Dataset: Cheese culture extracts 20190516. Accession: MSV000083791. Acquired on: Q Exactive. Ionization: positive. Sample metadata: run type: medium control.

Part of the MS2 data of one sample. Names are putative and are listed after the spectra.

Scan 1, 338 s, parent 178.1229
strong (>30%): 119.0492 [C8H7O+ (loss of C3H9N)] 178.1226 [C11H16NO+ precursor]
medium (5-30%): 58.0657 [C3H8N+ (loss of C8H8O)] 88.0217 91.0545 [C7H7+ (loss of C4H9NO)] 128.9504 137.0961 [C9H13O+ (loss of C2H3N)] 146.9614
weak (<5%): 80.9261 121.1013 [C9H13+ (loss of C2H3NO)] 137.0593
Scan 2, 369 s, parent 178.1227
strong (>30%): 119.0492 [C8H7O+ (loss of C3H9N)] 178.1225 [C11H16NO+ precursor]
medium (5-30%): 58.0656 [C3H8N+ (loss of C8H8O)] 88.0216 91.0544 [C7H7+ (loss of C4H9NO)] 137.0961 [C9H13O+ (loss of C2H3N)] 146.9614
weak (<5%): 55.9732 57.9673 105.0701 [C8H9+ (loss of C3H7NO)] 121.1003 153.1697
Scan 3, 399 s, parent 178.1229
strong (>30%): 119.0493 [C8H7O+ (loss of C3H9N)] 178.1226 [C11H16NO+ precursor]
medium (5-30%): 58.0656 [C3H8N+ (loss of C8H8O)] 91.0545 [C7H7+ (loss of C4H9NO)] 137.0964 [C9H13O+ (loss of C2H3N)]
weak (<5%): 57.8992 58.0522 88.0216 97.0653 [C6H9O+ (loss of C5H7N)] 146.9607
Scan 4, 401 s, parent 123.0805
strong (>30%): 123.0805 [C8H11O+ precursor]
medium (5-30%): 56.9653 64.9277 79.0182 [C5H3O+ (loss of C3H8)] 81.0702 [C6H9+ (loss of C2H2O)] 88.0232 95.0858 [C7H11+ (loss of CO)]
weak (<5%): 55.9725 57.0701 [C4H9+ (loss of C4H2O)] 62.9295 67.0546 [C5H7+ (loss of C3H4O)] 70.0130 82.9451 83.0605 95.0494 [C6H7O+ (loss of C2H4)] 107.0604
Scan 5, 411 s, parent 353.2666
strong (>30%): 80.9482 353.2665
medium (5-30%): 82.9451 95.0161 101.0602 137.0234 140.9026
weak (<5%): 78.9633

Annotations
1 (178.1229): Ion formula C11H16NO+; adduct and structure open. Estimated probability 1.00.
Chance of each structure for C11H16NO [M]+: (3-formylphenyl)methyl-trimethylazanium, C[N+](C)(C)Cc1cccc(C=O)c1: 0.17; (2-formylphenyl)methyl-trimethylazanium, C[N+](C)(C)Cc1ccccc1C=O: 0.17; trimethyl(phenacyl)azanium, C[N+](C)(C)CC(=O)c1ccccc1: 0.16; (4-formylphenyl)methyl-trimethylazanium, C[N+](C)(C)Cc1ccc(C=O)cc1: 0.04; other: 0.46
2 (178.1227): Ion formula C11H16NO+; adduct and structure open. Estimated probability 1.00.
Chance of each structure for C11H16NO [M]+: (3-formylphenyl)methyl-trimethylazanium, C[N+](C)(C)Cc1cccc(C=O)c1: 0.17; (2-formylphenyl)methyl-trimethylazanium, C[N+](C)(C)Cc1ccccc1C=O: 0.17; trimethyl(phenacyl)azanium, C[N+](C)(C)CC(=O)c1ccccc1: 0.16; (4-formylphenyl)methyl-trimethylazanium, C[N+](C)(C)Cc1ccc(C=O)cc1: 0.04; other: 0.46
3 (178.1229): Ion formula C11H16NO+; adduct and structure open.
Chance of each structure for C11H16NO [M]+: (3-formylphenyl)methyl-trimethylazanium, C[N+](C)(C)Cc1cccc(C=O)c1: 0.17; (2-formylphenyl)methyl-trimethylazanium, C[N+](C)(C)Cc1ccccc1C=O: 0.17; trimethyl(phenacyl)azanium, C[N+](C)(C)CC(=O)c1ccccc1: 0.16; (4-formylphenyl)methyl-trimethylazanium, C[N+](C)(C)Cc1ccc(C=O)cc1: 0.04; other: 0.46
4 (123.0805): Ion C8H11O+, likely [M+H]+ of C8H10O; structure open. Estimated probability 0.93.
5 (353.2666): No confident match or formula.
